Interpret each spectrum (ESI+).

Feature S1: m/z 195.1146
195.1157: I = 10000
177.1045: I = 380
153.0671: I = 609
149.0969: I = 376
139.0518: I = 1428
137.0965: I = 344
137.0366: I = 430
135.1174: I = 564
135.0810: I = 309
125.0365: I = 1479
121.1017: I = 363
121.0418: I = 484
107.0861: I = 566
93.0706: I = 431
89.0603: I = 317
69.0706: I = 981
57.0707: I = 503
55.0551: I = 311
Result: C8H20O3P+; most likely C8H19O3P as [M+H]+. No structure assigned. Confidence 0.97. Retention time: 6.5 min.
Possible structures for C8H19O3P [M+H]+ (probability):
Octylphosphonic acid, CCCCCCCCP(=O)(O)O: 0.27
not listed: 0.73
Annotated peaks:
195.1157 C8H20O3P+ precursor
139.0518 C4H12O3P+ loss of C4H8
137.0366 C4H10O3P+ loss of C4H10
125.0365 C3H10O3P+ loss of C5H10
107.0861 C8H11+ loss of H9O3P
93.0706 C7H9+ loss of CH11O3P
69.0706 C5H9+ loss of C3H11O3P
57.0707 C4H9+ loss of C4H11O3P
55.0551 C4H7+ loss of C4H13O3P

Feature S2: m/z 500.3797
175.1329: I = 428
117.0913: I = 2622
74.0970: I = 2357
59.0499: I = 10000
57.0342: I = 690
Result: Composition C24H54NO9+; not identified further. Confidence 0.97. Retention time: 6.9 min.
Annotated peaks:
175.1329 C9H19O3+
117.0913 C6H13O2+
59.0499 C3H7O+
57.0342 C3H5O+

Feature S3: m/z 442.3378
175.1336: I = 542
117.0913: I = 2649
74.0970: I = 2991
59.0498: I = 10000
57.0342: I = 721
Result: Composition C21H48NO8+; not identified further. Confidence 0.93. Retention time: 6.2 min.
Annotated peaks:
175.1336 C9H19O3+
117.0913 C6H13O2+
59.0498 C3H7O+
57.0342 C3H5O+

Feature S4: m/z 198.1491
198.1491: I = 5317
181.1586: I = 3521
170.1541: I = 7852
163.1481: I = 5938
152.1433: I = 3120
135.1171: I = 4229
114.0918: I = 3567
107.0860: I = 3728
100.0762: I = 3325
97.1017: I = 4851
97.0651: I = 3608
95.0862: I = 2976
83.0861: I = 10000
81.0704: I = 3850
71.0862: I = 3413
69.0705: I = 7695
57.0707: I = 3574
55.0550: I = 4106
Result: Tentative composition C11H20NO2+. Confidence 0.78. Retention time: 6.7 min.
Annotated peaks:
198.1491 C11H20NO2+ precursor
170.1541 C10H20NO+ loss of CO
152.1433 C10H18N+ loss of CH2O2
135.1171 C10H15+ loss of CH5NO2
114.0918 C6H12NO+ loss of C5H8O
107.0860 C8H11+ loss of C3H9NO2
100.0762 C5H10NO+ loss of C6H10O
97.1017 C7H13+ loss of C4H7NO2
97.0651 C6H9O+ loss of C5H11NO
95.0862 C7H11+ loss of C4H9NO2
83.0861 C6H11+ loss of C5H9NO2
81.0704 C6H9+ loss of C5H11NO2
71.0862 C5H11+ loss of C6H9NO2
69.0705 C5H9+ loss of C6H11NO2
57.0707 C4H9+ loss of C7H11NO2
55.0550 C4H7+ loss of C7H13NO2

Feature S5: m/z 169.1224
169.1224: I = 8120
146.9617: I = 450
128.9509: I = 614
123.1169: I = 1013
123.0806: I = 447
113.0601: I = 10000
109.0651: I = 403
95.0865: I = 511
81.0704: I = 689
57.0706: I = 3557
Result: Composition C10H17O2+; not identified further. Confidence 1.00. Retention time: 6.6 min.
Annotated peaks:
169.1224 C10H17O2+ precursor
123.1169 C9H15+ loss of CH2O2
123.0806 C8H11O+ loss of C2H6O
113.0601 C6H9O2+ loss of C4H8
109.0651 C7H9O+ loss of C3H8O
95.0865 C7H11+ loss of C3H6O2
81.0704 C6H9+ loss of C4H8O2
57.0706 C4H9+ loss of C6H8O2

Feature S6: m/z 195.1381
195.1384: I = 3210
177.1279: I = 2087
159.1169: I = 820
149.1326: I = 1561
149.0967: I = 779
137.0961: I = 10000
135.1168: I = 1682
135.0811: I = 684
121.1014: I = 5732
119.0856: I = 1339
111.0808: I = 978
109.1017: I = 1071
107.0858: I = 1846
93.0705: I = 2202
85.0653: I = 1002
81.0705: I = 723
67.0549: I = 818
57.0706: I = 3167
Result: Composition C12H19O2+; not identified further. Confidence 1.00. Retention time: 6.0 min.
Annotated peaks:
195.1384 C12H19O2+ precursor
177.1279 C12H17O+ loss of H2O
159.1169 C12H15+ loss of 2 H2O
149.1326 C11H17+ loss of CH2O2
149.0967 C10H13O+ loss of C2H6O
137.0961 C9H13O+ loss of C3H6O
135.1168 C10H15+ loss of C2H4O2
135.0811 C9H11O+ loss of C3H8O
121.1014 C9H13+ loss of C3H6O2
119.0856 C9H11+ loss of C3H8O2
111.0808 C7H11O+ loss of C5H8O
109.1017 C8H13+ loss of C4H6O2
107.0858 C8H11+ loss of C4H8O2
93.0705 C7H9+ loss of C5H10O2
85.0653 C5H9O+ loss of C7H10O
81.0705 C6H9+ loss of C6H10O2
67.0549 C5H7+ loss of C7H12O2
57.0706 C4H9+ loss of C8H10O2

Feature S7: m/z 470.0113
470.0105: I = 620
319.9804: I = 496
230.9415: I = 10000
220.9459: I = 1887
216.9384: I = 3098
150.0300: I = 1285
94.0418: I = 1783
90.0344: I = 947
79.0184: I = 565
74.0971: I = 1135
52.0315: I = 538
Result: [M]+ of Iodonitrotetrazolium (C19H13IN5O2); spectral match. O=[N+]([O-])c1ccc(-[n+]2nc(-c3ccccc3)nn2-c2ccc(I)cc2)cc1. Retention time: 6.6 min.

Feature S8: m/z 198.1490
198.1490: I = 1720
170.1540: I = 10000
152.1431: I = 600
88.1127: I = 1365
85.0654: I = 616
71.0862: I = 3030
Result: Composition C11H20NO2+; not identified further. May be an in-source fragment. Confidence 1.00. Retention time: 6.4 min.
Annotated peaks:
198.1490 C11H20NO2+ precursor
170.1540 C10H20NO+ loss of CO
152.1431 C10H18N+ loss of CH2O2
88.1127 C5H14N+ loss of C6H6O2
85.0654 C5H9O+ loss of C6H11NO
71.0862 C5H11+ loss of C6H9NO2

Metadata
Source given for the study: environmental samples
Instrument: Q Exactive HF
Preparation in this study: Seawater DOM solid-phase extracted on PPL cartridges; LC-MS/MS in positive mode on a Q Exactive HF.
This injection: material: seawater dissolved organic matter; setting: incubation experiment E1; method: LC-MS/MS positive mode, Q Exactive HF; extract: PPL solid-phase extraction
Data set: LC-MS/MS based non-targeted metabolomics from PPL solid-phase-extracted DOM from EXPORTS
Tags: DOM, LC-MS/MS
